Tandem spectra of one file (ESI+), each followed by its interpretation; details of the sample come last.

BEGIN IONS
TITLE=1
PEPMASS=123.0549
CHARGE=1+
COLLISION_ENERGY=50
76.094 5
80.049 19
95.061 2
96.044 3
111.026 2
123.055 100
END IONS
C6H7N2O+; most likely C6H6N2O as [M+H]+. No structure assigned. Confidence 0.98. RT 1021 s.
Chance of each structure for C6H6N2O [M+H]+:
Nicotinamide, NC(=O)c1cccnc1 0.30
Isonicotinamide, NC(=O)c1ccncc1 0.30
something else 0.40
Fragment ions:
123.055 = C6H7N2O+ (precursor)
96.044 = C5H6NO+ loss of HCN
95.061 = C5H7N2+ loss of CO
80.049 = C5H6N+ loss of HNCO

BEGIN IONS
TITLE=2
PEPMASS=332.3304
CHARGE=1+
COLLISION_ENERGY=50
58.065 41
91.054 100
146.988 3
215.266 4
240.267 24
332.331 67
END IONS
[M]+ of C23H42N: Benzyl-dimethyl-tetradecylammonium, CCCCCCCCCCCCCC[N+](C)(C)Cc1ccccc1, or an isomer much like it. Confidence 0.96. RT 1013 s.
Chance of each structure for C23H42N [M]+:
Benzyl-dimethyl-tetradecylammonium, CCCCCCCCCCCCCC[N+](C)(C)Cc1ccccc1 0.96
something else 0.04
Fragment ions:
332.331 = C23H42N+ (precursor)
240.267 = C16H34N+ loss of C7H8
91.054 = C7H7+
58.065 = C3H8N+

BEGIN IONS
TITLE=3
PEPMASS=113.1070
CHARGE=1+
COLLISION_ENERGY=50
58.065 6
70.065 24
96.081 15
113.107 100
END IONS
C6H13N2+; most likely C6H12N2 as [M+H]+. No structure assigned. Confidence 0.96. RT 1017 s.
Fragment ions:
113.107 = C6H13N2+ (precursor)
96.081 = C6H10N+ loss of NH3
70.065 = C4H8N+ loss of C2H5N
58.065 = C3H8N+ loss of C3H5N

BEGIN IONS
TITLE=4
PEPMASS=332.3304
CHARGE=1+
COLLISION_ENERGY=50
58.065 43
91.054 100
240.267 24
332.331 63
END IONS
[M]+ of C23H42N: Benzyl-dimethyl-tetradecylammonium, CCCCCCCCCCCCCC[N+](C)(C)Cc1ccccc1, or an isomer much like it. Confidence 0.97. RT 1023 s.
Chance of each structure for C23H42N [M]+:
Benzyl-dimethyl-tetradecylammonium, CCCCCCCCCCCCCC[N+](C)(C)Cc1ccccc1 0.97
something else 0.03
Fragment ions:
332.331 = C23H42N+ (precursor)
91.054 = C7H7+
58.065 = C3H8N+

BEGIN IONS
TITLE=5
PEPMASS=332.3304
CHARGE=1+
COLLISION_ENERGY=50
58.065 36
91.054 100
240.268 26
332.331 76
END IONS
[M]+ of C23H42N: Benzyl-dimethyl-tetradecylammonium, CCCCCCCCCCCCCC[N+](C)(C)Cc1ccccc1, or an isomer much like it. Class: Benzene and substituted derivatives. Confidence 0.97. RT 1027 s.
Chance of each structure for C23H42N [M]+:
Benzyl-dimethyl-tetradecylammonium, CCCCCCCCCCCCCC[N+](C)(C)Cc1ccccc1 0.97
something else 0.03
Fragment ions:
332.331 = C23H42N+ (precursor)
240.268 = C16H34N+ loss of C7H8
91.054 = C7H7+
58.065 = C3H8N+

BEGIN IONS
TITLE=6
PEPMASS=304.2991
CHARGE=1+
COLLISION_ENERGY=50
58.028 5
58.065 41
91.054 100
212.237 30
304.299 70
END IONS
[M]+ of C21H38N: Benzododecinium, CCCCCCCCCCCC[N+](C)(C)Cc1ccccc1, or an isomer much like it. Class: Benzene and substituted derivatives. Confidence 0.97. RT 1034 s.
Chance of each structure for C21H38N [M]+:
Benzododecinium, CCCCCCCCCCCC[N+](C)(C)Cc1ccccc1 0.97
something else 0.03
Fragment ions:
304.299 = C21H38N+ (precursor)
212.237 = C14H30N+ loss of C7H8
91.054 = C7H7+
58.065 = C3H8N+

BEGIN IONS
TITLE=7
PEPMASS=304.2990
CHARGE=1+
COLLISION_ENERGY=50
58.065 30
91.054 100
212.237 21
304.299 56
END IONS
[M]+ of C21H38N: Benzododecinium, CCCCCCCCCCCC[N+](C)(C)Cc1ccccc1, or an isomer much like it. Confidence 0.97. RT 1029 s.
Chance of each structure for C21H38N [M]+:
Benzododecinium, CCCCCCCCCCCC[N+](C)(C)Cc1ccccc1 0.97
something else 0.03
Fragment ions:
304.299 = C21H38N+ (precursor)
212.237 = C14H30N+ loss of C7H8
91.054 = C7H7+
58.065 = C3H8N+

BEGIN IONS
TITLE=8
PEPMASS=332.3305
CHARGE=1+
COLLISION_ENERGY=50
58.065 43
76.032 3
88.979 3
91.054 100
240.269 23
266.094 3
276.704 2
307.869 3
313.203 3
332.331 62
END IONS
Composition C23H42N+; not identified further. Class: Benzene and substituted derivatives. Confidence 1.00. RT 1004 s.
Fragment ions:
332.331 = C23H42N+ (precursor)
240.269 = C16H34N+ loss of C7H8
91.054 = C7H7+
58.065 = C3H8N+

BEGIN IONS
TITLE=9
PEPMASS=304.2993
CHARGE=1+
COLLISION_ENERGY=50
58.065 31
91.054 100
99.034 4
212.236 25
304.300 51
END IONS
[M]+ of C21H38N: Benzododecinium, CCCCCCCCCCCC[N+](C)(C)Cc1ccccc1, or an isomer much like it. Confidence 0.97. RT 1005 s.
Chance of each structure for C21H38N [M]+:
Benzododecinium, CCCCCCCCCCCC[N+](C)(C)Cc1ccccc1 0.97
something else 0.03
Fragment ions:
304.300 = C21H38N+ (precursor)
212.236 = C14H30N+ loss of C7H8
91.054 = C7H7+
58.065 = C3H8N+

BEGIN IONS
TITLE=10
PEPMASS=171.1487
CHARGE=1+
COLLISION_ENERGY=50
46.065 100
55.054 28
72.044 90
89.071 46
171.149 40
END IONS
C9H19N2O+; most likely C9H18N2O as [M+H]+. No structure assigned. Confidence 0.99. RT 1030 s.
Chance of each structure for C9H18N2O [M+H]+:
3-Cyclohexyl-1,1-dimethylurea, CN(C)C(=O)NC1CCCCC1 0.31
something else 0.69
Fragment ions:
171.149 = C9H19N2O+ (precursor)
89.071 = C3H9N2O+ loss of C6H10
72.044 = C3H6NO+ loss of C6H13N
55.054 = C4H7+
46.065 = C2H8N+

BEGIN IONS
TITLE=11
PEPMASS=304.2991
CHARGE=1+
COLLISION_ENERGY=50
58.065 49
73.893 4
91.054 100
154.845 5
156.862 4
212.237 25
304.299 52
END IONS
[M]+ of C21H38N: Benzododecinium, CCCCCCCCCCCC[N+](C)(C)Cc1ccccc1, or an isomer much like it. Confidence 0.97. RT 1000 s.
Chance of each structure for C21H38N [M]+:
Benzododecinium, CCCCCCCCCCCC[N+](C)(C)Cc1ccccc1 0.97
something else 0.03
Fragment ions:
304.299 = C21H38N+ (precursor)
212.237 = C14H30N+ loss of C7H8
91.054 = C7H7+
58.065 = C3H8N+

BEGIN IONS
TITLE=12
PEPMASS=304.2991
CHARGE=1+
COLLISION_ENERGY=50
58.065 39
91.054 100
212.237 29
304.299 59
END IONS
[M]+ of C21H38N: Benzododecinium, CCCCCCCCCCCC[N+](C)(C)Cc1ccccc1, or an isomer much like it. Confidence 0.97. RT 1024 s.
Chance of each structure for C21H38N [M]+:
Benzododecinium, CCCCCCCCCCCC[N+](C)(C)Cc1ccccc1 0.97
something else 0.03
Fragment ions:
304.299 = C21H38N+ (precursor)
212.237 = C14H30N+ loss of C7H8
91.054 = C7H7+
58.065 = C3H8N+

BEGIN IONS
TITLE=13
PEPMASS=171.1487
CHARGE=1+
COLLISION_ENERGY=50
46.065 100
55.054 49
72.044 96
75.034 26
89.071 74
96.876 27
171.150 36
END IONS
Best structure, with high confidence: 3-Cyclohexyl-1,1-dimethylurea, CN(C)C(=O)NC1CCCCC1 (C9H18N2O, [M+H]+). Confidence 0.90. RT 1018 s.
Chance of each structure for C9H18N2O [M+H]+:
3-Cyclohexyl-1,1-dimethylurea, CN(C)C(=O)NC1CCCCC1 0.90
something else 0.10
Fragment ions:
171.150 = C9H19N2O+ (precursor)
89.071 = C3H9N2O+ loss of C6H10
72.044 = C3H6NO+ loss of C6H13N
55.054 = C4H7+
46.065 = C2H8N+

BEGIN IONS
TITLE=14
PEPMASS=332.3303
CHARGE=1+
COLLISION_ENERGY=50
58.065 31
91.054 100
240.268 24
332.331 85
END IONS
[M]+ of C23H42N: Benzyl-dimethyl-tetradecylammonium, CCCCCCCCCCCCCC[N+](C)(C)Cc1ccccc1, or an isomer much like it. Confidence 0.97. RT 1032 s.
Chance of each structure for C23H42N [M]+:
Benzyl-dimethyl-tetradecylammonium, CCCCCCCCCCCCCC[N+](C)(C)Cc1ccccc1 0.97
something else 0.03
Fragment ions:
332.331 = C23H42N+ (precursor)
240.268 = C16H34N+ loss of C7H8
91.054 = C7H7+
58.065 = C3H8N+

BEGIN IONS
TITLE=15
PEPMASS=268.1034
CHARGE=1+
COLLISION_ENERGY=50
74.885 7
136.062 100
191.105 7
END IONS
Composition C10H14N5O4+; not identified further. Confidence 0.93. RT 1020 s.
Chance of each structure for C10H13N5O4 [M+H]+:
2-(hydroxymethyl)-5-(2-imino-1H-purin-9-yl)oxolane-3,4-diol, N=c1nc2c(c[nH]1)ncn2C1OC(CO)C(O)C1O 0.15
Adenosine, Nc1ncnc2c1ncn2C1OC(CO)C(O)C1O 0.06
Nc1nncc2c1ncn2C1OC(CO)C(O)C1O 0.04
2-(6-aminopurin-9-yl)oxane-3,4,5-triol, Nc1ncnc2c1ncn2C1OCC(O)C(O)C1O 0.03
something else 0.72
Fragment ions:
136.062 = C5H6N5+

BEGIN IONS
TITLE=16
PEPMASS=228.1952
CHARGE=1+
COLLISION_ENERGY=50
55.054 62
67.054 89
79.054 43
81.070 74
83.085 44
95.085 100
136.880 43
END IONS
Composition C13H26NO2+; not identified further. Confidence 1.00. RT 1032 s.
Fragment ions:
95.085 = C7H11+
83.085 = C6H11+
81.070 = C6H9+
79.054 = C6H7+
67.054 = C5H7+
55.054 = C4H7+

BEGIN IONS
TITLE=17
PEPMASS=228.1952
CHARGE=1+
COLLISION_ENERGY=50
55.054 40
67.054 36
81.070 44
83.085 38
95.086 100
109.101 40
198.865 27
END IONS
Composition C13H26NO2+; not identified further. Confidence 1.00. RT 1022 s.
Fragment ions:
109.101 = C8H13+
95.086 = C7H11+
83.085 = C6H11+
81.070 = C6H9+
67.054 = C5H7+
55.054 = C4H7+

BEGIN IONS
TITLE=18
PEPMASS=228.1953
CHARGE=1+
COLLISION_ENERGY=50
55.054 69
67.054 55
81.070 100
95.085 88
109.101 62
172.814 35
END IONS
Composition C13H26NO2+; not identified further. Confidence 1.00. RT 1016 s.
Fragment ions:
109.101 = C8H13+
95.085 = C7H11+
81.070 = C6H9+
67.054 = C5H7+
55.054 = C4H7+

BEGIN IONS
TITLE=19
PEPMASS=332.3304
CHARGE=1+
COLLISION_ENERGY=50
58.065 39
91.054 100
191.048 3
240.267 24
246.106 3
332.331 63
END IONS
[M]+ of C23H42N: Benzyl-dimethyl-tetradecylammonium, CCCCCCCCCCCCCC[N+](C)(C)Cc1ccccc1, or an isomer much like it. Confidence 0.96. RT 1018 s.
Chance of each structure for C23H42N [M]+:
Benzyl-dimethyl-tetradecylammonium, CCCCCCCCCCCCCC[N+](C)(C)Cc1ccccc1 0.96
something else 0.04
Fragment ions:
332.331 = C23H42N+ (precursor)
240.267 = C16H34N+ loss of C7H8
91.054 = C7H7+
58.065 = C3H8N+

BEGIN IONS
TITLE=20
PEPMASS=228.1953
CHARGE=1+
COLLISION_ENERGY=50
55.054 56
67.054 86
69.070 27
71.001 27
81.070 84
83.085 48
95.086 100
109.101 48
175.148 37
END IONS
Composition C13H26NO2+; not identified further. Confidence 1.00. RT 1011 s.
Fragment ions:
175.148 = C13H19+ loss of 2 H2O + NH3
109.101 = C8H13+
95.086 = C7H11+
83.085 = C6H11+
81.070 = C6H9+
69.070 = C5H9+
67.054 = C5H7+
55.054 = C4H7+

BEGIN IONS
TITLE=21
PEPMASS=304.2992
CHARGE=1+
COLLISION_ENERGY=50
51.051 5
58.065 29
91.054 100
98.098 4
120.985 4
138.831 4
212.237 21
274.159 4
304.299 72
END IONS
[M]+ of C21H38N: Benzododecinium, CCCCCCCCCCCC[N+](C)(C)Cc1ccccc1, or an isomer much like it. Confidence 0.96. RT 1011 s.
Chance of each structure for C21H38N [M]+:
Benzododecinium, CCCCCCCCCCCC[N+](C)(C)Cc1ccccc1 0.96
something else 0.04
Fragment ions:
304.299 = C21H38N+ (precursor)
212.237 = C14H30N+ loss of C7H8
91.054 = C7H7+
58.065 = C3H8N+

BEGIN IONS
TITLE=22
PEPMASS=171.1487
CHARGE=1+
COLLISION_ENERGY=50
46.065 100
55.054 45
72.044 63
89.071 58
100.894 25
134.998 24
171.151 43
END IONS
C9H19N2O+; most likely C9H18N2O as [M+H]+. No structure assigned. Class: Organic carbonic acids and derivatives. Confidence 0.98. RT 1024 s.
Chance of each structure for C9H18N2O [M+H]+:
3-Cyclohexyl-1,1-dimethylurea, CN(C)C(=O)NC1CCCCC1 0.30
something else 0.70
Fragment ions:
171.151 = C9H19N2O+ (precursor)
89.071 = C3H9N2O+ loss of C6H10
72.044 = C3H6NO+ loss of C6H13N
55.054 = C4H7+
46.065 = C2H8N+

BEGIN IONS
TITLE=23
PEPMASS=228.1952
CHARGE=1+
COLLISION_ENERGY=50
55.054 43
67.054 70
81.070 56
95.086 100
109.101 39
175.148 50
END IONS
Composition C13H26NO2+; not identified further. Confidence 1.00. RT 1027 s.
Fragment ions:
175.148 = C13H19+ loss of 2 H2O + NH3
109.101 = C8H13+
95.086 = C7H11+
81.070 = C6H9+
67.054 = C5H7+
55.054 = C4H7+

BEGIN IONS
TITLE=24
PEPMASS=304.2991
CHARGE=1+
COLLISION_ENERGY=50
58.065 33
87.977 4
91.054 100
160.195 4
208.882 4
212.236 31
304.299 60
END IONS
[M]+ of C21H38N: Benzododecinium, CCCCCCCCCCCC[N+](C)(C)Cc1ccccc1, or an isomer much like it. Confidence 0.97. RT 1015 s.
Chance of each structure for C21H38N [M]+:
Benzododecinium, CCCCCCCCCCCC[N+](C)(C)Cc1ccccc1 0.97
something else 0.03
Fragment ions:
304.299 = C21H38N+ (precursor)
91.054 = C7H7+
58.065 = C3H8N+

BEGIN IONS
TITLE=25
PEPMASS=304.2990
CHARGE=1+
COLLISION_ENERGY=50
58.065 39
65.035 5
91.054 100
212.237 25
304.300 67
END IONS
[M]+ of C21H38N: Benzododecinium, CCCCCCCCCCCC[N+](C)(C)Cc1ccccc1, or an isomer much like it. Confidence 0.97. RT 1020 s.
Chance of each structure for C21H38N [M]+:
Benzododecinium, CCCCCCCCCCCC[N+](C)(C)Cc1ccccc1 0.97
something else 0.03
Fragment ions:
304.300 = C21H38N+ (precursor)
212.237 = C14H30N+ loss of C7H8
91.054 = C7H7+
58.065 = C3H8N+

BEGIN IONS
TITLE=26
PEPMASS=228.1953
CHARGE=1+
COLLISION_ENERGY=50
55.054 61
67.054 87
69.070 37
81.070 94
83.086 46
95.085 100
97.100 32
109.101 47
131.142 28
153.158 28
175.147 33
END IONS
Composition C13H26NO2+; not identified further. Confidence 1.00. RT 1000 s.
Fragment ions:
175.147 = C13H19+ loss of 2 H2O + NH3
131.142 = C8H19O+ loss of C5H7NO
109.101 = C8H13+
97.100 = C7H13+
95.085 = C7H11+
83.086 = C6H11+
81.070 = C6H9+
69.070 = C5H9+
67.054 = C5H7+
55.054 = C4H7+

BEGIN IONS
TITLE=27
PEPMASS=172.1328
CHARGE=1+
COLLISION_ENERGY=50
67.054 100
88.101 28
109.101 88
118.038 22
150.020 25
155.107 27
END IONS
Composition C9H18NO2+; not identified further. Confidence 1.00. RT 1011 s.
Fragment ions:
155.107 = C9H15O2+ loss of NH3
109.101 = C8H13+ loss of CH5NO2
67.054 = C5H7+

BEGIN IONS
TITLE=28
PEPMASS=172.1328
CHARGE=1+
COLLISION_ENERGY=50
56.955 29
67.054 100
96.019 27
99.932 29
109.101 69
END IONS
Composition C9H18NO2+; not identified further. Confidence 0.99. RT 1024 s.
Fragment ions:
109.101 = C8H13+ loss of CH5NO2
67.054 = C5H7+

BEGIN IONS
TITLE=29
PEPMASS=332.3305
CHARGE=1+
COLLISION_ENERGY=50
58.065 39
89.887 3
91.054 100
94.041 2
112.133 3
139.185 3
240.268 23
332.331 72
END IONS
Composition C23H42N+; not identified further. Confidence 1.00. RT 1009 s.
Fragment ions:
332.331 = C23H42N+ (precursor)
240.268 = C16H34N+ loss of C7H8
91.054 = C7H7+
58.065 = C3H8N+

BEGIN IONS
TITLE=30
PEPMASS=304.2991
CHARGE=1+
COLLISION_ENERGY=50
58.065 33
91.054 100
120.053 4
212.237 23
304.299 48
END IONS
[M]+ of C21H38N: Benzododecinium, CCCCCCCCCCCC[N+](C)(C)Cc1ccccc1, or an isomer much like it. Class: Benzene and substituted derivatives. Confidence 0.97. RT 996 s.
Chance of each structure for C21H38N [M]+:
Benzododecinium, CCCCCCCCCCCC[N+](C)(C)Cc1ccccc1 0.97
something else 0.03
Fragment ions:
304.299 = C21H38N+ (precursor)
212.237 = C14H30N+ loss of C7H8
91.054 = C7H7+
58.065 = C3H8N+

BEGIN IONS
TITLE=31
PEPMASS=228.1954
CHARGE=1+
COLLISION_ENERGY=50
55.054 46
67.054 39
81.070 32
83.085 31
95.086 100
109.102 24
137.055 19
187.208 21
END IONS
Composition C13H26NO2+; not identified further. Confidence 1.00. RT 1005 s.
Fragment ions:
109.102 = C8H13+
95.086 = C7H11+
83.085 = C6H11+
81.070 = C6H9+
67.054 = C5H7+
55.054 = C4H7+

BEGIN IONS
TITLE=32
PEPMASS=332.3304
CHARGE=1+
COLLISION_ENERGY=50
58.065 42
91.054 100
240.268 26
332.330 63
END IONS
[M]+ of C23H42N: Benzyl-dimethyl-tetradecylammonium, CCCCCCCCCCCCCC[N+](C)(C)Cc1ccccc1, or an isomer much like it. Confidence 0.97. RT 999 s.
Chance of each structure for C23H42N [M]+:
Benzyl-dimethyl-tetradecylammonium, CCCCCCCCCCCCCC[N+](C)(C)Cc1ccccc1 0.97
something else 0.03
Fragment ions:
332.330 = C23H42N+ (precursor)
240.268 = C16H34N+ loss of C7H8
91.054 = C7H7+
58.065 = C3H8N+

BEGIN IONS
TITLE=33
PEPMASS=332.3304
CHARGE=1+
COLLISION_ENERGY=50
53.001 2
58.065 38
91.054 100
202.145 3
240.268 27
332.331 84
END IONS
[M]+ of C23H42N: Benzyl-dimethyl-tetradecylammonium, CCCCCCCCCCCCCC[N+](C)(C)Cc1ccccc1, or an isomer much like it. Confidence 0.96. RT 1036 s.
Chance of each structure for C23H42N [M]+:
Benzyl-dimethyl-tetradecylammonium, CCCCCCCCCCCCCC[N+](C)(C)Cc1ccccc1 0.96
something else 0.04
Fragment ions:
332.331 = C23H42N+ (precursor)
240.268 = C16H34N+ loss of C7H8
91.054 = C7H7+
58.065 = C3H8N+

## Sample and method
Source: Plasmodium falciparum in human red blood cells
Acquired on: Thermo Orbitrap Exploris 240
Health: infected
Material: red blood cells
Time: 8 h
Dose: 41 µM
Strain: PfD7-GFP
Sample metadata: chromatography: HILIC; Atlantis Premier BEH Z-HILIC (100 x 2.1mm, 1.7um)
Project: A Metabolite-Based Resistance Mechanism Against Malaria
